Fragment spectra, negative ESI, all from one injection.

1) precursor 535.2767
# 25-100%
97.0661 [C6H9O-], 57.0348 [C3H5O-], 61.9882, 113.0612 [C6H9O2-], 87.0089 [C3H3O3-], 213.1135 [C11H17O4-], 99.0454 [C5H7O2-], 59.0141 [C2H3O2-], 112.9859, 73.0288 [C3H5O2-], 95.0505 [C6H7O-], 71.0132 [C3H3O2-]
# 5-25%
68.9949, 111.0456 [C6H7O2-]
Annotation?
The ion is C25H43O12-. Observed at 1.6 min. Collision energy 28.

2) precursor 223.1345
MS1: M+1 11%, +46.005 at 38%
# 25-100%
223.1343 [C13H19O3- precursor]
# 5-25%
179.1444 [C12H19O- (loss of CO2)], 195.1394 [C12H19O2- (loss of CO)], 166.0636 [C9H10O3-•]
# 0-5%
181.1231 [C11H17O2- (loss of C2H2O)], 179.1079 [C11H15O2- (loss of C2H4O)], 129.0201, 59.0140 [C2H3O2- (loss of C11H16O)], 177.9031, 217.2684, 163.1139 [C11H15O- (loss of C2H4O2)], 205.1232 [C13H17O2- (loss of H2O)], 177.1292 [C12H17O- (loss of CH2O2)], 180.1455
Which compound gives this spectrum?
The ion is C13H19O3-. Observed at 2.1 min. Collision energy 28.

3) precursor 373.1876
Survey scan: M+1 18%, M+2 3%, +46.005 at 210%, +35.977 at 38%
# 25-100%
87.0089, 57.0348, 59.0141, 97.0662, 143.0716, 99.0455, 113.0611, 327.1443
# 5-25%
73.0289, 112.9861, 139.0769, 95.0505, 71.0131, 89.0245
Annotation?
No confident match or formula. Observed at 1.6 min. Collision energy 28.

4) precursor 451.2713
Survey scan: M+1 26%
# 25-100%
405.2655 [C24H37O5- (loss of CH2O2)]
# 5-25%
406.2693, 61.9882
What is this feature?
The ion is C25H39O7-. Class: Steroids and steroid derivatives. Observed at 1.9 min. Collision energy 28.

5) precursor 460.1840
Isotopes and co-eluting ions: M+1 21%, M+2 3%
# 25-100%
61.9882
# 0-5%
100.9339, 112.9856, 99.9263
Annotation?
No confident match or formula. Observed at 2.5 min. Collision energy 28.

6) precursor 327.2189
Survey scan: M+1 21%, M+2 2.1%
# 25-100%
291.1974 [C18H27O3- (loss of 2 H2O)], 137.0975 [C9H13O- (loss of C9H18O4)], 171.1029 [C9H15O3- (loss of C9H16O2)], 155.1084 [C9H15O2- (loss of C9H16O3)], 209.1188 [C12H17O3- (loss of C6H14O2)], 327.2222
# 5-25%
83.0501 [C5H7O-], 309.2065 [C18H29O4- (loss of H2O)], 167.1080 [C10H15O2- (loss of C8H16O3)], 247.2068 [C17H27O- (loss of CH4O4)], 281.2483, 165.1294 [C11H17O- (loss of C7H14O4)], 59.0141 [C2H3O2-], 125.0970 [C8H13O-]
Annotation?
The ion is C18H31O5-. Class: Fatty Acyls. Observed at 2.6 min. Collision energy 28.

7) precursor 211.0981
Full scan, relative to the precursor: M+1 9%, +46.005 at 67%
# 25-100%
211.0981 [C11H15O4- precursor]
# 5-25%
141.0928 [C8H13O2- (loss of C3H2O2)], 139.1129 [C9H15O- (loss of C2O3)], 155.1083 [C9H15O2- (loss of C2O2)], 167.1078 [C10H15O2- (loss of CO2)], 57.0348 [C3H5O- (loss of C8H10O3)]
# 0-5%
111.0818 [C7H11O- (loss of C4H4O3)], 123.0824 [C8H11O- (loss of C3H4O3)], 167.1451, 97.0663 [C6H9O- (loss of C5H6O3)], 59.0140 [C2H3O2- (loss of C9H12O2)], 99.0458 [C5H7O2- (loss of C6H8O2)], 125.0979 [C8H13O- (loss of C3H2O3)], 183.1393
Identity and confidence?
C11H15O4-; most likely C11H16O4 as [M-H]-. No structure assigned. Observed at 1.8 min. Collision energy 28.

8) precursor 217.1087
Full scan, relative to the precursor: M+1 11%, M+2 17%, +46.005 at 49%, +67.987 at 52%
# 25-100%
217.1080 [C10H17O5- precursor], 97.0661 [C6H9O- (loss of C4H8O4)], 57.0348 [C3H5O- (loss of C7H12O4)]
# 5-25%
73.0289 [C3H5O2- (loss of C7H12O3)], 127.8710, 171.1032 [C9H15O3- (loss of CH2O2)], 87.0087 [C3H3O3- (loss of C7H14O2)], 148.9502, 101.0248 [C4H5O3- (loss of C6H12O2)], 120.8979, 71.0131 [C3H3O2- (loss of C7H14O3)], 120.9553, 214.1599, 127.0760 [C7H11O2- (loss of C3H6O3)]
What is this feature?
The ion is C10H17O5-. Observed at 2.8 min. Collision energy 28.

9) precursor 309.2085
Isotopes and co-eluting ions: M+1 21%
# 25-100%
309.2079 [C18H29O4- precursor], 291.1971 [C18H27O3- (loss of H2O)]
# 5-25%
155.1080 [C9H15O2- (loss of C9H14O2)], 171.1028 [C9H15O3- (loss of C9H14O)], 137.0975 [C9H13O- (loss of C9H16O3)], 193.1234 [C12H17O2- (loss of C6H12O2)], 83.0500 [C5H7O-], 247.2073 [C17H27O- (loss of CH2O3)], 209.1189 [C12H17O3- (loss of C6H12O)], 265.2161
# 0-5%
165.1286 [C11H17O- (loss of C7H12O3)], 292.1998
Which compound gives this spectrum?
The ion is C18H29O4-. Class: Fatty Acyls. Possibly an in-source product of scan 6. Observed at 2.6 min. Collision energy 28.

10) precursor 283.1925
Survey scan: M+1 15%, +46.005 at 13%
# 25-100%
283.1923 [C16H27O4- precursor], 239.2022 [C15H27O2- (loss of CO2)]
# 5-25%
265.1811 [C16H25O3- (loss of H2O)]
# 0-5%
221.1918 [C15H25O- (loss of CH2O3)], 59.0141 [C2H3O2-], 57.0347 [C3H5O-], 99.0459 [C5H7O2- (loss of C11H20O2)], 83.0500 [C5H7O-], 182.9073, 97.0662 [C6H9O- (loss of C10H18O3)], 219.8457, 71.0497 [C4H7O-], 81.0345 [C5H5O-], 99.9260
Identity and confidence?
The ion is C16H27O4-. Observed at 2.2 min. Collision energy 28.

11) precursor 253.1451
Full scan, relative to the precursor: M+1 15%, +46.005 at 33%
# 25-100%
209.1550 [C13H21O2- (loss of CO2)]
# 5-25%
253.1449 [C14H21O4- precursor]
# 0-5%
210.1583
Best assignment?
The ion is C14H21O4-. Observed at 2.0 min. Collision energy 28.

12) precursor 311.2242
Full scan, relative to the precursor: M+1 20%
# 25-100%
311.2238 [C18H31O4- precursor]
# 5-25%
293.2130 [C18H29O3- (loss of H2O)], 171.1030 [C9H15O3- (loss of C9H16O)], 139.1133 [C9H15O- (loss of C9H16O3)], 269.2126 [C16H29O3- (loss of C2H2O)]
# 0-5%
211.1344 [C12H19O3- (loss of C6H12O)], 113.0976 [C7H13O- (loss of C11H18O3)], 193.1239 [C12H17O2- (loss of C6H14O2)], 155.1081 [C9H15O2- (loss of C9H16O2)], 199.1342 [C11H19O3- (loss of C7H12O)], 59.0142 [C2H3O2-], 57.0348 [C3H5O-], 181.1243 [C11H17O2- (loss of C7H14O2)], 201.1131 [C10H17O4- (loss of C8H14)]
What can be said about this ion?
The ion is C18H31O4-. Class: Fatty Acyls. Observed at 2.5 min. Collision energy 28.

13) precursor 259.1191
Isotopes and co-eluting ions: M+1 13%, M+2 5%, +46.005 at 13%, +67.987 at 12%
# 25-100%
259.1182 [C12H19O6- precursor], 87.0090 [C3H3O3- (loss of C9H16O3)], 59.0142 [C2H3O2-], 221.8421, 57.0347 [C3H5O-]
# 5-25%
214.7577, 213.1132 [C11H17O4- (loss of CH2O2)], 73.0287 [C3H5O2- (loss of C9H14O4)], 99.0453 [C5H7O2- (loss of C7H12O4)], 223.8396, 97.0659 [C6H9O- (loss of C6H10O5)], 143.0718 [C7H11O3- (loss of C5H8O3)], 113.0617 [C6H9O2- (loss of C6H10O4)], 146.9383
What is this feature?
The ion is C12H19O6-. Observed at 1.8 min. Collision energy 28.

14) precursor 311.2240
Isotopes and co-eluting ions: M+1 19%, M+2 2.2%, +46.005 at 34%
# 25-100%
311.2237 [C18H31O4- precursor], 223.1707 [C14H23O2- (loss of C4H8O2)]
# 5-25%
293.2126 [C18H29O3- (loss of H2O)], 87.0452 [C4H7O2-]
# 0-5%
59.0141 [C2H3O2-], 267.1967, 211.1344, 275.2024 [C18H27O2- (loss of 2 H2O)], 235.1708 [C15H23O2- (loss of C3H8O2)], 99.0819, 205.1597, 57.0347 [C3H5O-], 99.0090, 249.1511
What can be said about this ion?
Tentative: FA 18:2;O2 (C18H32O4, [M-H]-). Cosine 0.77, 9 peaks. Observed at 2.0 min. Collision energy 28.

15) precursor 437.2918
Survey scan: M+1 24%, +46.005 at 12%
# 25-100%
391.2863 [C24H39O4- (loss of CH2O2)]
# 5-25%
61.9883, 392.2892, 112.9860, 57.0349 [C3H5O-], 300.9674
# 0-5%
59.0141 [C2H3O2-]
What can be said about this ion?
The ion is C25H41O6-. Observed at 1.9 min. Collision energy 28.

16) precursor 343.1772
# 25-100%
59.0141 [C2H3O2-]
# 5-25%
57.0348 [C3H5O-], 87.0089 [C3H3O3-], 112.9860, 343.1768 [C17H27O7- precursor], 113.0610 [C6H9O2-], 97.0662 [C6H9O-], 297.1367, 99.0453 [C5H7O2-], 171.1031 [C9H15O3- (loss of C8H12O4)], 73.0291 [C3H5O2-], 71.0495 [C4H7O-], 71.0131 [C3H3O2-], 274.9576
What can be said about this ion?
The ion is C17H27O7-. This ion alone may not settle the call. Observed at 1.7 min. Collision energy 28.

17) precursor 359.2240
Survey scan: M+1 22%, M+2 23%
# 25-100%
359.2218 [C22H31O4- precursor]
# 5-25%
59.0141 [C2H3O2-], 341.2126 [C22H29O3- (loss of H2O)], 199.0981 [C10H15O4- (loss of C12H16)], 153.0925 [C9H13O2-], 57.0348 [C3H5O-], 147.1181 [C11H15-], 297.2235 [C21H29O- (loss of CH2O3)], 107.0870 [C8H11-], 251.1650 [C15H23O3- (loss of C7H8O)], 193.1237 [C12H17O2- (loss of C10H14O2)], 279.2138, 171.1030 [C9H15O3- (loss of C13H16O)], 313.1675
Annotation?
The ion is C22H31O4-. Observed at 2.0 min. Collision energy 28.

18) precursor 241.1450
# 25-100%
241.1446 [C13H21O4- precursor], 197.1549 [C12H21O2- (loss of CO2)], 87.0088 [C3H3O3- (loss of C10H18O)]
# 5-25%
153.0924 [C9H13O2- (loss of C4H8O2)], 179.1443 [C12H19O- (loss of CH2O3)], 81.0342 [C5H5O- (loss of C8H16O3)], 111.0819 [C7H11O- (loss of C6H10O3)], 179.1083 [C11H15O2- (loss of C2H6O2)], 59.0140 [C2H3O2- (loss of C11H18O2)], 71.0495 [C4H7O- (loss of C9H14O3)], 97.0659 [C6H9O- (loss of C7H12O3)], 223.1336 [C13H19O3- (loss of H2O)]
# 0-5%
57.0348 [C3H5O- (loss of C10H16O3)], 137.0975 [C9H13O- (loss of C4H8O3)]
Identity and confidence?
The ion is C13H21O4-. Observed at 1.7 min. Collision energy 28.

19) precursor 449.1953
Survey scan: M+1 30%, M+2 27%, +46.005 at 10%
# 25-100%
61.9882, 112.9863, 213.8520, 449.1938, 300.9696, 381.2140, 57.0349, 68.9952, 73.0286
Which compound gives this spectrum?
Unassigned. Observed at 2.6 min. Collision energy 28.

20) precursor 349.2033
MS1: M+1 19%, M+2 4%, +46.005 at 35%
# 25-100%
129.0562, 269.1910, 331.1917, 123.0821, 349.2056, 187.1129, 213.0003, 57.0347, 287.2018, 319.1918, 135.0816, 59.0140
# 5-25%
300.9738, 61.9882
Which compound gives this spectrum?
No annotation. Observed at 1.9 min. Collision energy 28.

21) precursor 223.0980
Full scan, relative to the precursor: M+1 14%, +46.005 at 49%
# 25-100%
137.0975 [C9H13O- (loss of C3H2O3)], 71.0495 [C4H7O- (loss of C8H8O3)], 115.0404 [C5H7O3- (loss of C7H8O)], 107.0506 [C7H7O- (loss of C5H8O3)], 179.1081 [C11H15O2- (loss of CO2)], 161.0975 [C11H13O- (loss of CH2O3)]
# 5-25%
223.0982 [C12H15O4- precursor], 59.0141 [C2H3O2- (loss of C10H12O2)], 181.0875 [C10H13O3- (loss of C2H2O)], 181.1236, 57.0347 [C3H5O- (loss of C9H10O3)], 121.0663 [C8H9O- (loss of C4H6O3)], 205.0873 [C12H13O3- (loss of H2O)], 95.0505 [C6H7O- (loss of C6H8O3)]
What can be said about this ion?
C12H15O4-; most likely C12H16O4 as [M-H]-. No structure assigned. Observed at 1.7 min. Collision energy 28.

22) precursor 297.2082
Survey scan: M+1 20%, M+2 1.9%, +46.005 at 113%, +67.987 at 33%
# 25-100%
297.2074 [C17H29O4- precursor]
# 5-25%
253.2169 [C16H29O2- (loss of CO2)], 57.0347 [C3H5O-], 279.1966 [C17H27O3- (loss of H2O)]
# 0-5%
253.1818 [C15H25O3- (loss of C2H4O)], 255.1954, 83.0499 [C5H7O-], 59.0142 [C2H3O2-], 71.0493, 97.0660 [C6H9O-], 87.0087 [C3H3O3-], 217.1981, 73.0290 [C3H5O2-], 239.1655 [C14H23O3- (loss of C3H6O)]
Identity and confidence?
The ion is C17H29O4-. Observed at 2.0 min. Collision energy 28.

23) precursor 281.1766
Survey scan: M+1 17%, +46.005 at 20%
# 25-100%
281.1761 [C16H25O4- precursor], 237.1862 [C15H25O2- (loss of CO2)]
# 5-25%
219.1756 [C15H23O- (loss of CH2O3)]
# 0-5%
263.1622, 59.0141 [C2H3O2-], 266.0231
What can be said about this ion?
C16H25O4-; most likely C16H26O4 as [M-H]-. No structure assigned. Observed at 2.0 min. Collision energy 28.

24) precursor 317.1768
# 25-100%
317.1754 [C19H25O4- precursor], 248.1057 [C14H16O4-•], 180.0432 [C9H8O4-•]
# 5-25%
205.0505 [C11H9O4- (loss of C8H16)], 152.0482 [C8H8O3-•], 220.1106 [C13H16O3-•], 233.0822 [C13H13O4- (loss of C6H12)], 57.0349 [C3H5O-], 99.0455 [C5H7O2-], 271.1183, 87.0089 [C3H3O3-], 59.0142 [C2H3O2-]
# 0-5%
73.0287 [C3H5O2-], 111.0453 [C6H7O2-]
What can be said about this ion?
C19H25O4-; most likely C19H26O4 as [M-H]-. No structure assigned. Observed at 1.7 min. Collision energy 28.
Chance of each structure for C19H26O4 [M-H]-: Cohulupone, CC(C)=CCC1(CC=C(C)C)C(=O)C(=O)C(C(=O)C(C)C)C1=O: 49% | none of these: 51%

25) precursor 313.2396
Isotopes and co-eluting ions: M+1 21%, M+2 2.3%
# 25-100%
313.2394 [C18H33O4- precursor], 183.1393 [C11H19O2- (loss of C7H14O2)]
# 5-25%
129.0925 [C7H13O2- (loss of C11H20O2)], 295.2287 [C18H31O3- (loss of H2O)]
# 0-5%
99.0819 [C6H11O-], 277.2179 [C18H29O2- (loss of 2 H2O)], 255.1973, 195.1391 [C12H19O2- (loss of C6H14O2)], 201.1133, 127.0769 [C7H11O2- (loss of C11H22O2)]
Identity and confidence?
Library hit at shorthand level: FA 18:1;O2 | C18H34O4 | [M-H]-. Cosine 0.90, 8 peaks. Observed at 2.6 min. Collision energy 28.

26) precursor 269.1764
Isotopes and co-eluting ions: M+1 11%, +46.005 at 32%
# 25-100%
269.1756 [C15H25O4- precursor], 227.1655 [C13H23O3- (loss of C2H2O)], 153.1287 [C10H17O- (loss of C5H8O3)]
# 5-25%
225.1866 [C14H25O2- (loss of CO2)], 251.1668, 57.0348 [C3H5O-], 155.0715 [C8H11O3- (loss of C7H14O)], 225.1494 [C13H21O3- (loss of C2H4O)], 59.0141 [C2H3O2-], 207.1750 [C14H23O- (loss of CH2O3)]
# 0-5%
207.1384 [C13H19O2- (loss of C2H6O2)], 71.0494 [C4H7O- (loss of C11H18O3)], 87.0087 [C3H3O3- (loss of C12H22O)], 181.1601 [C12H21O- (loss of C3H4O3)]
What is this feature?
The ion is C15H25O4-. Class: Carboxylic acids and derivatives. Observed at 1.9 min. Collision energy 28.

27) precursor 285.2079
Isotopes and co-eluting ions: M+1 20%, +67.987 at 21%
# 25-100%
285.2073 [C16H29O4- precursor], 59.0141 [C2H3O2-]
# 5-25%
267.1969 [C16H27O3- (loss of H2O)], 227.1656 [C13H23O3- (loss of C3H6O)]
# 0-5%
87.0088 [C3H3O3- (loss of C13H26O)], 57.0347 [C3H5O-], 223.2071 [C15H27O- (loss of CH2O3)]
Identity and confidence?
The ion is C16H29O4-. Observed at 2.0 min. Collision energy 28.

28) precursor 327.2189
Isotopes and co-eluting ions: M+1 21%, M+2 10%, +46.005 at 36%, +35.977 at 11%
# 25-100%
327.2181 [C18H31O5- precursor], 269.1761 [C15H25O4- (loss of C3H6O)]
# 5-25%
309.2081 [C18H29O4- (loss of H2O)], 291.1976 [C18H27O3- (loss of 2 H2O)], 197.1189 [C11H17O3- (loss of C7H14O2)], 185.1187 [C10H17O3- (loss of C8H14O2)], 201.1133 [C10H17O4- (loss of C8H14O)], 171.1030 [C9H15O3- (loss of C9H16O2)], 215.1293 [C11H19O4- (loss of C7H12O)], 57.0348 [C3H5O-]
# 0-5%
87.0090 [C3H3O3-], 265.2173 [C17H29O2- (loss of CH2O3)], 59.0141 [C2H3O2-], 281.2119 [C17H29O3- (loss of CH2O2)]
What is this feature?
Best ion formula, uncertain: C18H31O5-. Observed at 2.0 min. Collision energy 28.

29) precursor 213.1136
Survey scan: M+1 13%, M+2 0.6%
# 25-100%
213.1136 [C11H17O4- precursor], 139.1131 [C9H15O- (loss of C2H2O3)]
# 5-25%
151.1130 [C10H15O- (loss of CH2O3)], 169.1236 [C10H17O2- (loss of CO2)]
# 0-5%
123.0819 [C8H11O- (loss of C3H6O3)], 168.9899, 125.0974 [C8H13O- (loss of C3H4O3)], 167.1078 [C10H15O2- (loss of CH2O2)]
Identity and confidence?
The ion is C11H17O4-. Observed at 1.6 min. Collision energy 28.

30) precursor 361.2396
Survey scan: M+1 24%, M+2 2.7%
# 25-100%
361.2394 [C22H33O4- precursor]
# 5-25%
87.0452 [C4H7O2-], 273.1863 [C18H25O2- (loss of C4H8O2)], 229.1960 [C17H25- (loss of C5H8O4)], 57.0348 [C3H5O-], 343.2287 [C22H31O3- (loss of H2O)]
# 0-5%
59.0140 [C2H3O2-], 85.0294 [C4H5O2-], 175.1494 [C13H19- (loss of C9H14O4)], 325.2192 [C22H29O2- (loss of 2 H2O)], 71.0493, 281.2278 [C21H29- (loss of CH4O4)], 285.1880, 241.1957 [C18H25- (loss of C4H8O4)]
What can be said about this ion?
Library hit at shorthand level: FA 22:5;O2 | C22H34O4 | [M-H]-. Observed at 2.7 min. Collision energy 28.

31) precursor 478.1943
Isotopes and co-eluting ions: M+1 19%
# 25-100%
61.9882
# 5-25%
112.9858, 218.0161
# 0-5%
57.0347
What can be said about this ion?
No annotation. Observed at 2.3 min. Collision energy 28.

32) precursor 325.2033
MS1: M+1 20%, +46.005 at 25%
# 25-100%
325.2034 [C18H29O5- precursor], 307.1923 [C18H27O4- (loss of H2O)], 281.2125 [C17H29O3- (loss of CO2)]
# 5-25%
209.1189 [C12H17O3- (loss of C6H12O2)], 125.0976 [C8H13O-], 279.2314, 137.0975 [C9H13O- (loss of C9H16O4)], 289.1828
# 0-5%
83.0499 [C5H7O-], 57.0349 [C3H5O-], 59.0142 [C2H3O2-], 87.0090 [C3H3O3-], 97.0663 [C6H9O-], 171.1036 [C9H15O3- (loss of C9H14O2)]
Best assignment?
C18H29O5-; most likely C18H30O5 as [M-H]-. No structure assigned. Class: Fatty Acyls. Observed at 1.9 min. Collision energy 28.

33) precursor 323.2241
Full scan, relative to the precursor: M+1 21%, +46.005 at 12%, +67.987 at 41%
# 25-100%
323.2236 [C19H31O4- precursor], 279.2336 [C18H31O2- (loss of CO2)], 305.2128 [C19H29O3- (loss of H2O)]
# 0-5%
300.9707, 277.0693, 251.8123
Best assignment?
The ion is C19H31O4-. Observed at 2.9 min. Collision energy 28.

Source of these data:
Sample origin: Mus musculus
Acquired on: Thermo Q Exactive HF hybrid Orbitrap
Preparation in this study: Liver homogenised in PBS, SPLASH internal standards, Bligh-Dyer extraction, resuspended in methanol:chloroform 9:1; Vanquish UHPLC with Q Exactive HF, data-dependent acquisition, positive and negative ESI.
Medium: standard chow diet
Material: liver
Data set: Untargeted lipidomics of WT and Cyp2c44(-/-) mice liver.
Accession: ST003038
